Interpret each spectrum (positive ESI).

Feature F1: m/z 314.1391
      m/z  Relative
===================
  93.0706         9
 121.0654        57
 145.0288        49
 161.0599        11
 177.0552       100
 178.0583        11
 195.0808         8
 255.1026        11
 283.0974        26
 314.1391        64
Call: [M+H]+ of C18H19NO4. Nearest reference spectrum feruloyltyramine, COc1cc(C=CC(=O)NCCc2ccc(O)cc2)ccc1O; the fit is partial, so an isomer is as likely. Belongs to Phenols. Retention 585 s.
Peaks: 314.1391: C18H20NO4+ precursor | 177.0552: C10H9O3+ | 145.0288: C9H5O2+ | 121.0654: C8H9O+ | 93.0706: C7H9+

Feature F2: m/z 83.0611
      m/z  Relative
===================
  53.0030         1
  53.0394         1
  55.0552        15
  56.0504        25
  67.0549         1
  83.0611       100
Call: No confident match or formula. Retention 585 s.

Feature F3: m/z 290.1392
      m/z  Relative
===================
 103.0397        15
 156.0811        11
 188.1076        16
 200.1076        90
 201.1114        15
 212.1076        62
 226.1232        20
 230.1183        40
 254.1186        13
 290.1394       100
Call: The ion is C16H20NO4+. Confidence 0.98. Retention 585 s.
Peaks: 290.1394: C16H20NO4+ precursor | 254.1186: C16H16NO2+ loss of 2 H2O | 230.1183: C14H16NO2+ loss of C2H4O2 | 226.1232: C15H16NO+ loss of CH2O2 + H2O | 212.1076: C14H14NO+ loss of C2H6O3 | 200.1076: C13H14NO+ loss of C3H6O3 | 188.1076: C12H14NO+ | 156.0811: C11H10N+ | 103.0397: C4H7O3+

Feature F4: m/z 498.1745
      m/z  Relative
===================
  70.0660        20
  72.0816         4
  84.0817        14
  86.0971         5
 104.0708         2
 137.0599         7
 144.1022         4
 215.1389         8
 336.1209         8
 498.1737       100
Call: Ion C24H29NNaO9+, likely [M+Na]+ of C24H29NO9; structure open. Class: Organooxygen compounds. Another ion of the same compound would help confirm this. Confidence 0.92. Retention 586 s.
Peaks: 498.1737: C24H29NNaO9+ precursor | 144.1022: C7H14NO2+ | 137.0599: C8H9O2+ | 104.0708: C4H10NO2+ | 86.0971: C5H12N+ | 84.0817: C5H10N+ | 72.0816: C4H10N+ | 70.0660: C4H8N+

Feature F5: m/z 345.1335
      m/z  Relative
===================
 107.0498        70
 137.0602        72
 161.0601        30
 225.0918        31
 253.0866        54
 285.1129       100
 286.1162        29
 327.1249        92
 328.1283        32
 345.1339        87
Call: Ion C19H21O6+, likely [M+H]+ of C19H20O6; structure open. Confidence 0.74. Retention 586 s.
Peaks: 345.1339: C19H21O6+ precursor | 327.1249: C19H19O5+ loss of H2O | 285.1129: C17H17O4+ loss of C2H4O2 | 253.0866: C16H13O3+ loss of C3H8O3 | 225.0918: C15H13O2+ | 161.0601: C10H9O2+ | 137.0602: C8H9O2+ | 107.0498: C7H7O+

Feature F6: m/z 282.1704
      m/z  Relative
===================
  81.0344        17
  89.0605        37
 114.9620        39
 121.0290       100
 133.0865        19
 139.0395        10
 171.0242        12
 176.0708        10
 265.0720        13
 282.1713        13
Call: The ion is C15H24NO4+. Confidence 1.00. Retention 586 s.
Peaks: 282.1713: C15H24NO4+ precursor | 139.0395: C7H7O3+ | 121.0290: C7H5O2+ | 81.0344: C5H5O+

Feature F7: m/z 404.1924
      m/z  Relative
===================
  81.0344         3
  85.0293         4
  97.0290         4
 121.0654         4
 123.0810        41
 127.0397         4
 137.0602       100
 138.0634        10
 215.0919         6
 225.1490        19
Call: Ion C18H30NO9+, likely [M+NH4]+ of C18H26O9; structure open. Confidence 0.94. Retention 587 s.
Peaks: 225.1490: C13H21O3+ | 215.0919: C10H15O5+ | 137.0602: C8H9O2+ | 123.0810: C8H11O+ | 121.0654: C8H9O+ | 97.0290: C5H5O2+ | 85.0293: C4H5O2+

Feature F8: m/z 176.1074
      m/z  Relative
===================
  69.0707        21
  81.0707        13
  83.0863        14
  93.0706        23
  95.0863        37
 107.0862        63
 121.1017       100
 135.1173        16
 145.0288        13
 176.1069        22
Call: The ion is C11H14NO+. Confidence 0.98. Retention 587 s.
Peaks: 176.1069: C11H14NO+ precursor | 121.1017: C9H13+ loss of C2HNO | 107.0862: C8H11+ loss of C3H3NO | 95.0863: C7H11+ loss of C4H3NO | 93.0706: C7H9+ loss of C4H5NO | 83.0863: C6H11+ loss of C5H3NO | 81.0707: C6H9+ loss of C5H5NO | 69.0707: C5H9+

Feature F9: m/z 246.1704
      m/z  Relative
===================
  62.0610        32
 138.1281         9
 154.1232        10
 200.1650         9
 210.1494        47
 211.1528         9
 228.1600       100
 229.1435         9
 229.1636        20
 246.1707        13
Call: The ion is C12H24NO4+. Confidence 1.00. Retention 588 s.
Peaks: 246.1707: C12H24NO4+ precursor | 228.1600: C12H22NO3+ loss of H2O | 210.1494: C12H20NO2+ loss of 2 H2O | 200.1650: C11H22NO2+ loss of CH2O2 | 154.1232: C9H16NO+ loss of C3H8O3 | 138.1281: C9H16N+ | 62.0610: C2H8NO+

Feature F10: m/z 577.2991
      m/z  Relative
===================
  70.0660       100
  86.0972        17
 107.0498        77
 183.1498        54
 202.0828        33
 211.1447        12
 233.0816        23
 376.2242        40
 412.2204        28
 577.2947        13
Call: Ion C27H41N6O8+, likely [M+H]+ of C27H40N6O8; structure open. Confidence 0.93. Retention 589 s.
Peaks: 577.2947: C27H41N6O8+ precursor | 412.2204: C18H30N5O6+ | 233.0816: C13H13O4+ | 211.1447: C11H19N2O2+ | 202.0828: C7H12N3O4+ | 183.1498: C10H19N2O+ | 107.0498: C7H7O+ | 86.0972: C5H12N+ | 70.0660: C4H8N+
Candidates for C27H40N6O8 [M+H]+, with the chance of each: CCC(C)C(NC(=O)C1CCCN1C(=O)C(CC(N)=O)NC(=O)C(N)CO)C(=O)NC(Cc1ccccc1)C(=O)O (in silico) (0.10) | none of these (0.90)

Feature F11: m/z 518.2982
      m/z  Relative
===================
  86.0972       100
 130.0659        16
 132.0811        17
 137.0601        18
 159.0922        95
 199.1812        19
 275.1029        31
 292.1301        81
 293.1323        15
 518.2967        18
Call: Ion C26H40N5O6+, likely [M+H]+ of C26H39N5O6; structure open. Class: Polypeptides. Confidence 1.00. Retention 589 s.
Peaks: 518.2967: C26H40N5O6+ precursor | 292.1301: C14H18N3O4+ | 275.1029: C12H13N5O3+• | 199.1812: C11H23N2O+ | 159.0922: C10H11N2+ | 137.0601: C8H9O2+ | 132.0811: C9H10N+ | 130.0659: C9H8N+ | 86.0972: C5H12N+

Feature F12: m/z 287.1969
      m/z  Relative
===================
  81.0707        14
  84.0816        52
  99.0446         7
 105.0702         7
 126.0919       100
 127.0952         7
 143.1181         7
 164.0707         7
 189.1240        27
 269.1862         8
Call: The ion is C14H27N2O4+. Class: Carboxylic acids and derivatives. Confidence 1.00. Retention 589 s.
Peaks: 189.1240: C8H17N2O3+ loss of C6H10O | 143.1181: C7H15N2O+ | 126.0919: C7H12NO+ | 105.0702: C8H9+ | 99.0446: C5H7O2+ | 84.0816: C5H10N+ | 81.0707: C6H9+

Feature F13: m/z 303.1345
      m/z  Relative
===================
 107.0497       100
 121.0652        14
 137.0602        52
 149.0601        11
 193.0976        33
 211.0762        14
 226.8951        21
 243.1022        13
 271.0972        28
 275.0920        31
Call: The ion is C16H19N2O4+. Confidence 0.97. Retention 590 s.
Peaks: 243.1022: C15H15O3+ loss of CH4N2O | 211.0762: C14H11O2+ loss of C2H8N2O2 | 193.0976: C10H13N2O2+ | 149.0601: C9H9O2+ | 137.0602: C8H9O2+ | 121.0652: C8H9O+ | 107.0497: C7H7O+

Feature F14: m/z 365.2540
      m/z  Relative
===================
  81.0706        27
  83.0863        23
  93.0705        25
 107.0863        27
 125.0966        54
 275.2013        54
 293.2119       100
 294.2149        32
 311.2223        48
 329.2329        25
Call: The ion is C18H37O7+. Class: Fatty Acyls. Confidence 0.99. Retention 591 s.
Peaks: 293.2119: C18H29O3+ loss of H8O4 | 275.2013: C18H27O2+ loss of H10O5 | 125.0966: C8H13O+ | 107.0863: C8H11+ | 93.0705: C7H9+ | 83.0863: C6H11+ | 81.0706: C6H9+

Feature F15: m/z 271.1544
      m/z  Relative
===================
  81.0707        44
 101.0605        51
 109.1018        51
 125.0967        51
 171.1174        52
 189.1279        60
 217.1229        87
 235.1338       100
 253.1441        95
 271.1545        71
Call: Formula C14H22O5 ([M+H]+), rings plus double bonds: 4. No structure assigned. Retention 591 s.
Peaks: 271.1545: C14H23O5+ precursor | 253.1441: C14H21O4+ loss of H2O | 235.1338: C14H19O3+ loss of 2 H2O | 217.1229: C14H17O2+ loss of 3 H2O | 189.1279: C13H17O+ loss of CH6O4 | 171.1174: C13H15+ | 125.0967: C8H13O+ | 109.1018: C8H13+ | 101.0605: C5H9O2+ | 81.0707: C6H9+

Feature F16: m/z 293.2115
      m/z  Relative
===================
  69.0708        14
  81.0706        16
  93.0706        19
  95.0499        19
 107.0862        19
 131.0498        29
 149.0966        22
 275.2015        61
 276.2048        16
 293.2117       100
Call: The ion is C18H29O3+. Confidence 1.00. Retention 591 s.
Peaks: 293.2117: C18H29O3+ precursor | 275.2015: C18H27O2+ loss of H2O | 149.0966: C10H13O+ | 131.0498: C9H7O+ | 107.0862: C8H11+ | 95.0499: C6H7O+ | 93.0706: C7H9+ | 81.0706: C6H9+ | 69.0708: C5H9+

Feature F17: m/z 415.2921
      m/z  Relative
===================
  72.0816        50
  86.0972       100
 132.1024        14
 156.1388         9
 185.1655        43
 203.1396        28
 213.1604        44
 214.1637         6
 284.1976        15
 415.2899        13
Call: Ion C20H39N4O5+, likely [M+H]+ of C20H38N4O5; structure open. Class: Polypeptides. Confidence 0.97. Retention 591 s.
Peaks: 415.2899: C20H39N4O5+ precursor | 284.1976: C14H26N3O3+ | 213.1604: C11H21N2O2+ | 203.1396: C9H19N2O3+ | 185.1655: C10H21N2O+ | 156.1388: C9H18NO+ | 132.1024: C6H14NO2+ | 86.0972: C5H12N+ | 72.0816: C4H10N+

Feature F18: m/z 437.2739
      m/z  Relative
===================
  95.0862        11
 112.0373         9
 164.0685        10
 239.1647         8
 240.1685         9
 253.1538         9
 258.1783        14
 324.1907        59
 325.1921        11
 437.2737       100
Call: Ion C20H38N4NaO5+, likely [M+Na]+ of C20H38N4O5; structure open. Another ion of the same compound would help confirm this. Confidence 0.92. Retention 592 s.
Peaks: 437.2737: C20H38N4NaO5+ precursor | 324.1907: C14H27N3NaO4+ | 253.1538: C11H22N2NaO3+ | 239.1647: C14H23O3+ | 164.0685: C7H11NNaO2+ | 112.0373: C3H7NNaO2+ | 95.0862: C7H11+

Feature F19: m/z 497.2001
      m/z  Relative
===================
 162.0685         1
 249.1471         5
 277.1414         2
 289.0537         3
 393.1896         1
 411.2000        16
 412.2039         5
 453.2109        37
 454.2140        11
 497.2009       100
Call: Ion C22H34NaO11+, likely [M+Na]+ of C22H34O11; structure open. Confidence 0.97. Retention 592 s.
Peaks: 497.2009: C22H34NaO11+ precursor | 453.2109: C21H34NaO9+ loss of CO2 | 411.2000: C19H32NaO8+ loss of C3H2O3 | 289.0537: C9H14NaO9+ | 249.1471: C13H22NaO3+

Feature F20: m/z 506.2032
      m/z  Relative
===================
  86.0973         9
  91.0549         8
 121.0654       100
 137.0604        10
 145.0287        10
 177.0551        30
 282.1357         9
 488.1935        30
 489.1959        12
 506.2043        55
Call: The ion is C25H32NO10+. Confidence 0.93. Retention 594 s.
Peaks: 506.2043: C25H32NO10+ precursor | 488.1935: C25H30NO9+ loss of H2O | 282.1357: C14H20NO5+ | 177.0551: C10H9O3+ | 145.0287: C9H5O2+ | 137.0604: C8H9O2+ | 121.0654: C8H9O+ | 91.0549: C7H7+ | 86.0973: C5H12N+

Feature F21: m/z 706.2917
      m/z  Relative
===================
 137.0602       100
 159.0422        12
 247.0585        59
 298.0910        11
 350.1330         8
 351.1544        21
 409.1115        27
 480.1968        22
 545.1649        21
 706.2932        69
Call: Unknown. Retention 594 s.

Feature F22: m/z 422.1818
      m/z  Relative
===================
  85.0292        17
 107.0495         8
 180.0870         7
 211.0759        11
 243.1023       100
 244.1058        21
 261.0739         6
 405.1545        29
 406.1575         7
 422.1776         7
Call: Ion C21H28NO8+, likely [M+NH4]+ of C21H24O8; structure open. Confidence 0.99. Retention 594 s.
Peaks: 243.1023: C15H15O3+ | 211.0759: C14H11O2+ | 180.0870: C6H14NO5+ | 107.0495: C7H7O+ | 85.0292: C4H5O2+

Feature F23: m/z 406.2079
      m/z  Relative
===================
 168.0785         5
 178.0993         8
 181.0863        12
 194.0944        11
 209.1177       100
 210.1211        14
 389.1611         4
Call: Ion C18H32NO9+, likely [M+NH4]+ of C18H28O9; structure open. Confidence 0.98. Retention 595 s.
Peaks: 209.1177: C12H17O3+ | 194.0944: C11H14O3+• | 181.0863: C10H13O3+

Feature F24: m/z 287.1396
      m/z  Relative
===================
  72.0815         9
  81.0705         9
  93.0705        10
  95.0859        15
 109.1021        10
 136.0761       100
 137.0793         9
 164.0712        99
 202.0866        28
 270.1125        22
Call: The ion is C16H19N2O3+. Confidence 0.99. Retention 595 s.
Peaks: 202.0866: C12H12NO2+ loss of C4H7NO | 164.0712: C9H10NO2+ | 136.0761: C8H10NO+ | 109.1021: C8H13+ | 95.0859: C7H11+ | 93.0705: C7H9+ | 81.0705: C6H9+ | 72.0815: C4H10N+

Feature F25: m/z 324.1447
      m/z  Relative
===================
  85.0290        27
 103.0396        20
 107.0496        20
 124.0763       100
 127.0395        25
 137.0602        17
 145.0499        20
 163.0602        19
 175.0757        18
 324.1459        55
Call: The ion is C16H22NO6+. Confidence 0.93. Retention 596 s.
Peaks: 324.1459: C16H22NO6+ precursor | 175.0757: C11H11O2+ | 163.0602: C6H11O5+ | 145.0499: C6H9O4+ | 137.0602: C8H9O2+ | 127.0395: C6H7O3+ | 124.0763: C7H10NO+ | 107.0496: C7H7O+ | 103.0396: C4H7O3+ | 85.0290: C4H5O2+

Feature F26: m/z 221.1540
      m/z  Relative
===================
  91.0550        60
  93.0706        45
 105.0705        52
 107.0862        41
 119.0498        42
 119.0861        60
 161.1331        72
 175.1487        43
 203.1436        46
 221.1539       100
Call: The ion is C14H21O2+. Confidence 1.00. Retention 597 s.
Peaks: 221.1539: C14H21O2+ precursor | 203.1436: C14H19O+ loss of H2O | 175.1487: C13H19+ loss of CH2O2 | 161.1331: C12H17+ loss of C2H4O2 | 119.0861: C9H11+ | 119.0498: C8H7O+ | 107.0862: C8H11+ | 105.0705: C8H9+ | 93.0706: C7H9+ | 91.0550: C7H7+

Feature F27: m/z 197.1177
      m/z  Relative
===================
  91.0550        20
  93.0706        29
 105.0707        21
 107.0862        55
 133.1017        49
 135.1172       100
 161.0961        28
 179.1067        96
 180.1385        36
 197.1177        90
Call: [M+H]+ of C11H16O3. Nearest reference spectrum Loliolide, CC1(C)CC(O)CC2(C)OC(=O)C=C12; the fit is partial, so an isomer is as likely. Retention 597 s.
Peaks: 197.1177: C11H17O3+ precursor | 179.1067: C11H15O2+ loss of H2O | 161.0961: C11H13O+ loss of 2 H2O | 135.1172: C10H15+ loss of CH2O3 | 133.1017: C10H13+ loss of CH2O2 + H2O | 107.0862: C8H11+ loss of C3H6O3 | 105.0707: C8H9+ loss of C3H8O3 | 93.0706: C7H9+ | 91.0550: C7H7+

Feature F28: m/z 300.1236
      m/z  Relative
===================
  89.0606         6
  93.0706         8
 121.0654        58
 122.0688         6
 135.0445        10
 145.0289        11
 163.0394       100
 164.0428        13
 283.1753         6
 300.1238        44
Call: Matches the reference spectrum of n-trans-caffeoyltyramine. Formula C17H17NO4, ion [M+H]+, structure Oc1ccc(C=CC(=O)NCCc2ccc(O)cc2)cc1O. Belongs to Cinnamic acids and derivatives. Retention 597 s.
Peaks: 300.1238: C17H18NO4+ precursor | 163.0394: C9H7O3+ caffeoyl acylium | 145.0289: C9H5O2+ | 135.0445: C8H7O2+ (*C=Cc1ccc(O)c(O)c1) | 121.0654: C8H9O+ (*CCc1ccc(O)cc1) | 93.0706: C7H9+

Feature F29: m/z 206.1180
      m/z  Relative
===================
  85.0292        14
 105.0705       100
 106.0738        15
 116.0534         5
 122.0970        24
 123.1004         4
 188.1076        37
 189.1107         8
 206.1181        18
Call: The ion is C12H16NO2+. Confidence 1.00. Retention 598 s.
Peaks: 206.1181: C12H16NO2+ precursor | 188.1076: C12H14NO+ loss of H2O | 122.0970: C8H12N+ loss of C4H4O2 | 105.0705: C8H9+ | 85.0292: C4H5O2+

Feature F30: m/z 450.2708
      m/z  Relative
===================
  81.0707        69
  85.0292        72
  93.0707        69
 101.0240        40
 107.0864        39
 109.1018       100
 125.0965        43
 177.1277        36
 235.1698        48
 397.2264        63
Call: The ion is C21H40NO9+. Confidence 0.94. Retention 598 s.
Peaks: 235.1698: C15H23O2+ | 177.1277: C12H17O+ | 125.0965: C8H13O+ | 109.1018: C8H13+ | 107.0864: C8H11+ | 101.0240: C4H5O3+ | 93.0707: C7H9+ | 85.0292: C4H5O2+ | 81.0707: C6H9+

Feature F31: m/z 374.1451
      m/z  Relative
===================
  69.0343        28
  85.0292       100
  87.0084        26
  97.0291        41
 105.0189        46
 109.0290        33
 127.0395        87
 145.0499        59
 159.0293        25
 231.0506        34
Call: Ion C16H24NO9+, likely [M+NH4]+ of C16H20O9; structure open. Confidence 0.99. Retention 600 s.
Peaks: 231.0506: C9H11O7+ | 159.0293: C6H7O5+ | 145.0499: C6H9O4+ | 127.0395: C6H7O3+ | 109.0290: C6H5O2+ | 105.0189: C3H5O4+ | 97.0291: C5H5O2+ | 87.0084: C3H3O3+ | 85.0292: C4H5O2+ | 69.0343: C4H5O+

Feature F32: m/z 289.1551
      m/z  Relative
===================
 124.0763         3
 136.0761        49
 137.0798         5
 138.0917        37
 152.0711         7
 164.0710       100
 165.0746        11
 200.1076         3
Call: The ion is C16H21N2O3+. Confidence 1.00. Retention 600 s.
Peaks: 164.0710: C9H10NO2+ | 152.0711: C8H10NO2+ | 138.0917: C8H12NO+ | 136.0761: C8H10NO+

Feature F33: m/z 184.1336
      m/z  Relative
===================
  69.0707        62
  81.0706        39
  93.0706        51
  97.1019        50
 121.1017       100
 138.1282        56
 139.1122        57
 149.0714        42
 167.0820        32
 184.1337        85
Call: The ion is C10H18NO2+. Confidence 1.00. Retention 601 s.
Peaks: 184.1337: C10H18NO2+ precursor | 139.1122: C9H15O+ loss of CH3NO | 138.1282: C9H16N+ loss of CH2O2 | 121.1017: C9H13+ loss of CH5NO2 | 97.1019: C7H13+ loss of C3H5NO2 | 93.0706: C7H9+ loss of C3H9NO2 | 81.0706: C6H9+ | 69.0707: C5H9+

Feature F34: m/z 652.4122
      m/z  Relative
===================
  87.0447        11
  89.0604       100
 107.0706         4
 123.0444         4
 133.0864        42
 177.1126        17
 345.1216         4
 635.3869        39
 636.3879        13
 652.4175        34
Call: Tentative: HO-PEG14-OH (C28H58O15, [M+NH4]+), OCCOCCOCCOCCOCCOCCOCCOCCOCCOCCOCCOCCOCCOCCO, or a close isomer. Retention 601 s.
Peaks: 652.4175: C28H62NO15+ precursor | 635.3869: C28H59O15+ loss of NH3 | 177.1126: C8H17O4+ | 133.0864: C6H13O3+ | 89.0604: C4H9O2+ | 87.0447: C4H7O2+

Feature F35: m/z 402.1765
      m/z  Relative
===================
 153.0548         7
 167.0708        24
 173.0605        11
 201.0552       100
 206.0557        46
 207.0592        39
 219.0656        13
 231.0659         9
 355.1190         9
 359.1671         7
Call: Unassigned. Retention 602 s.

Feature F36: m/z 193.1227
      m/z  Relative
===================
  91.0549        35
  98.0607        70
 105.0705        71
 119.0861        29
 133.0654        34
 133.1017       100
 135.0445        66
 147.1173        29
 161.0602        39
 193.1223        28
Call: The ion is C12H17O2+. Confidence 0.99. Retention 602 s.
Peaks: 193.1223: C12H17O2+ precursor | 147.1173: C11H15+ loss of CH2O2 | 135.0445: C8H7O2+ loss of C4H10 | 133.1017: C10H13+ loss of C2H4O2 | 133.0654: C9H9O+ loss of C3H8O | 119.0861: C9H11+ loss of C3H6O2 | 105.0705: C8H9+ loss of C4H8O2 | 91.0549: C7H7+

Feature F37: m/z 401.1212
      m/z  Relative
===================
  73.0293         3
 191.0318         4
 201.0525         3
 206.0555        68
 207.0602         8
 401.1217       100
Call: Ion C19H22NaO8+, likely [M+Na]+ of C19H22O8; structure open. Confidence 0.97. Retention 603 s.
Peaks: 401.1217: C19H22NaO8+ precursor | 206.0555: C9H11NaO4+• | 191.0318: C8H8NaO4+ | 73.0293: C3H5O2+
Candidates for C19H22O8 [M+Na]+, with the chance of each: COc1cc(CO)cc(OC)c1OC(CO)C(O)c1ccc2c(c1)OCO2 (in silico) (0.06) | COc1cc(C(=O)C(CO)Oc2c(OC)cc(CO)cc2OC)ccc1O (in silico) (0.05) | none of these (0.89)

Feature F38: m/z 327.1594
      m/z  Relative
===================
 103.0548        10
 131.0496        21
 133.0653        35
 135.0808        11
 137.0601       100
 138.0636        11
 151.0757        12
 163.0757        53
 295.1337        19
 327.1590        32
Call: The ion is C20H23O4+. Confidence 1.00. Retention 603 s.
Peaks: 327.1590: C20H23O4+ precursor | 295.1337: C19H19O3+ loss of CH4O | 163.0757: C10H11O2+ | 151.0757: C9H11O2+ | 137.0601: C8H9O2+ | 135.0808: C9H11O+ | 133.0653: C9H9O+ | 131.0496: C9H7O+ | 103.0548: C8H7+
Candidates, with the chance of each: Secoisolariciresinol, COc1cc(CC(CO)C(CO)Cc2ccc(O)c(OC)c2)ccc1O as [M+H-2H2O]+ (0.30) | COc1ccc2c(c1)CC(C1COc3ccc(OC)cc3C1)CO2 as [M+H]+ (0.03) | none of these (0.67)

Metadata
Organism or sample type: Cyrtopodium glutiniferum
Acquired on: Q Exactive Plus
Preparation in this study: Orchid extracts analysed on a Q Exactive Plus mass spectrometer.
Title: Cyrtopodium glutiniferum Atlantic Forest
